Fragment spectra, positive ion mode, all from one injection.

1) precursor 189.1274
vs (60-100%) | 156.0932 [C12H12+•]
s (25-60%) | 105.0696 [C8H9+ (C5H8O lost)]	119.0853 [C9H11+ (C4H6O lost)]	171.1170 [C13H15+ (H2O lost)]
m (5-25%) | 91.0538 [C7H7+ (C6H10O lost)]	117.0697 [C9H9+ (C4H8O lost)]	129.0699 [C10H9+ (C3H8O lost)]	130.0778 [C10H10+•]	131.0852 [C10H11+ (C3H6O lost)]	141.0700 [C11H9+ (C2H8O lost)]	143.0851 [C11H11+ (C2H6O lost)]	144.0937 [C11H12+•]	145.1012 [C11H13+ (C2H4O lost)]	159.1167 [C12H15+ (CH2O lost)]
Annotation: Composition C13H17O+; not identified further. Confidence 1.00. RT = 273 s

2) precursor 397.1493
vs (60-100%) | 91.0540 [C7H7+]
m (5-25%) | 69.0333 [C4H5O+]	81.0332 [C5H5O+]	85.0281 [C4H5O2+]	99.0438 [C5H7O2+]	103.0387 [C4H7O3+]	109.0283 [C6H5O2+]	127.0388 [C6H7O3+]	161.0598 [C10H9O2+]
Annotation: Composition C19H25O9+; not identified further. Confidence 0.99. RT = 298 s.
Structure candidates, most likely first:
- CC(O)(CC(=O)O)CC(=O)OCC1OC(OCc2ccccc2)C(O)C(O)C1O as [M+H-H2O]+ (30%)
- CC(=O)OCC1OC(OCc2ccccc2)C(O)C(OC(C)=O)C1OC(C)=O as [M+H]+ (12%)
- other (58%)

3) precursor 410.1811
vs (60-100%) | 177.0546 [C10H9O3+]	248.1281 [C14H18NO3+]
m (5-25%) | 72.0804 [C4H10N+]	85.0281 [C4H5O2+]	103.0390 [C4H7O3+]	127.0386 [C6H7O3+]
w (0-5%) | 99.0437 [C5H7O2+]	400.8367
Annotation: C20H28NO8+; most likely C20H27NO8 as [M+H]+. No structure assigned. Confidence 0.91. RT = 286 s.
Structure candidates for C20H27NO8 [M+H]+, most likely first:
- COc1cc(C=CC(=O)N2CCCC2)ccc1OC1OC(CO)C(O)C(O)C1O (in silico) (23%)
- other (77%)

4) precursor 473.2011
vs (60-100%) | 95.0854 [C7H11+]
s (25-60%) | 123.0804 [C8H11O+]	149.0962 [C10H13O+]
m (5-25%) | 67.0540 [C5H7+]	85.0282 [C4H5O2+]	85.0646 [C5H9O+]	113.0595 [C6H9O2+]	119.0855 [C9H11+]	135.1169 [C10H15+]	151.1483 [C11H19+]	161.1326 [C12H17+]	165.1276 [C11H17O+]	189.1277 [C13H17O+]	207.1383 [C13H19O2+]
Annotation: Composition C22H33O11+; not identified further. Confidence 0.99. RT = 281 s

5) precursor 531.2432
vs (60-100%) | 85.0281 [C4H5O2+]	103.0387 [C4H7O3+]	127.0387 [C6H7O3+]	149.0960 [C10H13O+]	207.1381 [C13H19O2+]
s (25-60%) | 95.0852 [C7H11+]	145.0495 [C6H9O4+]	189.1274 [C13H17O+]
m (5-25%) | 97.0281 [C5H5O2+]	99.0438 [C5H7O2+]	109.0282 [C6H5O2+]	123.0801 [C8H11O+]	135.1169 [C10H15+]	161.1322 [C12H17+]
Annotation: Composition C25H39O12+; not identified further. Confidence 0.99. RT = 293 s

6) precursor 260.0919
vs (60-100%) | 68.9967 [C3HO2+]	84.0441 [C4H6NO+]	109.0645 [C7H9O+]	135.0439 [C8H7O2+]	177.0547 [C10H9O3+ (C4H5NO lost)]
m (5-25%) | 94.0410 [C6H6O+•]
Annotation: C14H14NO4+; most likely C14H13NO4 as [M+H]+. No structure assigned. Confidence 0.94. RT = 294 s

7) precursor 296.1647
vs (60-100%) | 58.0650 [C3H8N+]
m (5-25%) | 191.0857 [C15H11+]	219.0809 [C16H11O+ (C3H11NO lost)]	251.1071 [C17H15O2+ (C2H7N lost)]
Annotation: C19H22NO2+; most likely C19H22NO2 as [M]+. No structure assigned. Class: Aporphines. Confidence 0.98. RT = 295 s.
Structure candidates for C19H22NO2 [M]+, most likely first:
- COc1ccc2c(c1O)-c1cccc3c1C(C2)[N+](C)(C)CC3 (14%)
- COc1cc2c3c(c1O)-c1ccccc1CC3[N+](C)(C)CC2 (in silico) (12%)
- Annonamine, COc1c(O)cc2c3c1-c1ccccc1CC3[N+](C)(C)CC2 (8%)
- other (66%)

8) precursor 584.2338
vs (60-100%) | 207.0653 [C11H11O4+]
s (25-60%) | 278.1391 [C15H20NO4+]
m (5-25%) | 147.0441 [C9H7O2+]	175.0393 [C10H7O3+]	207.0855 [C8H15O6+]	215.9727	258.9914
w (0-5%) | 233.9807	501.1176
Annotation: Composition C27H38NO13+; not identified further. Confidence 0.94. RT = 300 s

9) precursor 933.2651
vs (60-100%) | 177.0547 [C10H9O3+]
s (25-60%) | 313.0707 [C17H13O6+]
m (5-25%) | 145.0283 [C9H5O2+]	271.0604 [C15H11O5+]	321.0966 [C16H17O7+]	337.0710 [C19H13O6+]	397.0920 [C21H17O8+]	415.1024 [C21H19O9+]	433.1126 [C21H21O10+]	475.1229 [C23H23O11+]
w (0-5%) | 595.1661 [C27H31O15+]
Annotation: Composition C43H49O23+; not identified further. Class: Flavonoids. Confidence 1.00. RT = 290 s

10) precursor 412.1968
vs (60-100%) | 88.0752 [C4H10NO+]	250.1437 [C14H20NO3+]
m (5-25%) | 70.0648 [C4H8N+]	85.0280 [C4H5O2+]	121.0644 [C8H9O+]	131.0489 [C9H7O+]
w (0-5%) | 69.0331 [C4H5O+]
Annotation: C20H30NO8+; most likely C20H29NO8 as [M+H]+. No structure assigned. Confidence 0.95. RT = 290 s

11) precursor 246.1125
vs (60-100%) | 133.0646 [C9H9O+]	161.0595 [C10H9O2+ (C4H7NO lost)]
m (5-25%) | 79.0539 [C6H7+]	84.0441 [C4H6NO+]	103.0539 [C8H7+]	105.0696 [C8H9+]	118.0411 [C8H6O+•]	147.0438 [C9H7O2+ (C5H9NO lost)]
w (0-5%) | 95.0487 [C6H7O+]
Annotation: Composition C14H16NO3+; not identified further. Class: Cinnamic acids and derivatives. Confidence 1.00. RT = 284 s

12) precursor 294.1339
vs (60-100%) | 70.0653 [C4H8N+]	123.0446 [C7H7O2+]
s (25-60%) | 130.0869 [C6H12NO2+]	147.0448
m (5-25%) | 84.0447 [C4H6NO+]	88.0759 [C4H10NO+]	119.0496 [C8H7O+]
w (0-5%) | 191.0713
Annotation: C15H20NO5+; most likely C15H19NO5 as [M+H]+. No structure assigned. Class: Carboxylic acids and derivatives. Confidence 0.90. RT = 283 s

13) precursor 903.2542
vs (60-100%) | 147.0436 [C9H7O2+]	313.0703 [C17H13O6+]
s (25-60%) | 415.1016 [C21H19O9+]	433.1120 [C21H21O10+]
m (5-25%) | 119.0488 [C8H7O+]	271.0596 [C15H11O5+]	291.0865 [C15H15O6+]	295.0600 [C17H11O5+]	337.0695 [C19H13O6+]	367.0801 [C20H15O7+]	397.0909 [C21H17O8+]	475.1219 [C23H23O11+]	595.1628 [C27H31O15+]
w (0-5%) | 379.0802 [C21H15O7+]
Annotation: C42H47O22+; most likely C42H46O22 as [M+H]+. No structure assigned. Class: Flavonoids. Confidence 0.95. RT = 284 s

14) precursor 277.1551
vs (60-100%) | 137.0595 [C8H9O2+]	189.0910 [C12H13O2+ (C3H8N2O lost)]
s (25-60%) | 79.0538 [C6H7+]	97.0645 [C6H9O+]	124.0754 [C7H10NO+]
m (5-25%) | 57.0332 [C3H5O+]	69.0695 [C5H9+]	84.0441 [C4H6NO+]	147.0439 [C9H7O2+]	152.0787	191.0293	205.0497	206.0530	260.1286 [C15H18NO3+ (NH3 lost)]
Annotation: Tentative composition C15H21N2O3+. Confidence 0.63. RT = 298 s

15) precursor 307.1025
vs (60-100%) | 85.0282 [C4H5O2+]	99.0438 [C5H7O2+]	127.0388 [C6H7O3+]
s (25-60%) | 69.0333 [C4H5O+]	81.0333 [C5H5O+]	103.0387 [C4H7O3+]
m (5-25%) | 71.0490 [C4H7O+]	97.0282 [C5H5O2+]	109.0282 [C6H5O2+]	113.8699	165.8857	220.0375	221.0405	236.0639
Annotation: Composition C12H19O9+; not identified further. Confidence 1.00. RT = 293 s.
Structure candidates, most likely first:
- CC(O)(CC(=O)O)CC(=O)OCC1OC(O)C(O)C(O)C1O as [M+H-H2O]+ (30%)
- OCC1=CC(O)C(O)C(OC2C(CO)OC(O)C(O)C2O)O1 as [M+H-H2O]+ (4%)
- CC(=O)OCC1OC(OC2COC(=O)C2)C(O)C(O)C1O as [M+H]+ (in silico) (4%)
- other (62%)

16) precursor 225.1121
vs (60-100%) | 153.0546 [C8H9O3+ (C4H8O lost)]	165.0910 [C10H13O2+ (C2H4O2 lost)]	167.0703 [C9H11O3+ (C3H6O lost)]
s (25-60%) | 105.0696 [C8H9+]	150.0675 [C9H10O2+•]	162.0675 [C10H10O2+•]	168.0782 [C9H12O3+•]
m (5-25%) | 79.0540 [C6H7+]	121.0646 [C8H9O+]	125.0595 [C7H9O2+]	133.0647 [C9H9O+ (C3H8O3 lost)]	135.0803 [C9H11O+ (C3H6O3 lost)]	139.0753 [C8H11O2+ (C4H6O2 lost)]	151.0753 [C9H11O2+ (C3H6O2 lost)]
Annotation: Composition C12H17O4+; not identified further. Class: Benzene and substituted derivatives. Confidence 1.00. RT = 281 s.
Structure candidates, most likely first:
- 1-(2,4,5-trimethoxyphenyl)propane-1,2-diol, COc1cc(OC)c(C(O)C(C)O)cc1OC as [M+H-H2O]+ (9%)
- Acoramone, COc1cc(OC)c(OC)cc1CC(C)=O as [M+H]+ (6%)
- other (85%)

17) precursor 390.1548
vs (60-100%) | 208.1094 [C12H16O3+•]
s (25-60%) | 164.0341 [C8H6NO3+]
m (5-25%) | 138.0548 [C7H8NO2+]	147.0440 [C9H7O2+]	154.0497 [C7H8NO3+]	193.0857 [C11H13O3+]
Annotation: Composition C20H24NO7+; not identified further. Confidence 0.95. RT = 300 s

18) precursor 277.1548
vs (60-100%) | 137.0595 [C8H9O2+]
s (25-60%) | 97.0645 [C6H9O+]	124.0754 [C7H10NO+]	189.0911 [C12H13O2+ (C3H8N2O lost)]	206.0531
m (5-25%) | 57.0333 [C3H5O+]	69.0696 [C5H9+]	79.0539 [C6H7+]	91.0540 [C7H7+]	98.0599 [C5H8NO+]	147.0441 [C9H7O2+]	191.0295	205.0498	260.1281 [C15H18NO3+ (NH3 lost)]
Annotation: Tentative composition C15H21N2O3+. Confidence 0.63. RT = 273 s

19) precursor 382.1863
vs (60-100%) | 88.0752 [C4H10NO+]	220.1332 [C13H18NO2+]
m (5-25%) | 70.0648 [C4H8N+]	85.0280 [C4H5O2+]	105.0693 [C8H9+]
w (0-5%) | 69.0331 [C4H5O+]
Annotation: Composition C19H28NO7+; not identified further. Confidence 0.98. RT = 290 s

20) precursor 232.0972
vs (60-100%) | 91.0540 [C7H7+]	119.0490 [C8H7O+]	147.0440 [C9H7O2+ (C4H7NO lost)]
Annotation: Composition C13H14NO3+; not identified further. Confidence 0.95. RT = 276 s

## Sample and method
Organism or sample type: Piper
Mass spectrometer: Orbitrap ID-X
Preparation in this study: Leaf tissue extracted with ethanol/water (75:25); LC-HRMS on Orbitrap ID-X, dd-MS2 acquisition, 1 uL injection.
Material: leaf
Extract: ethanol/water 75:25
Method: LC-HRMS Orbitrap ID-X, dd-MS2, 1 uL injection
Project: Piper Plants LC-HRMS Screening
Repository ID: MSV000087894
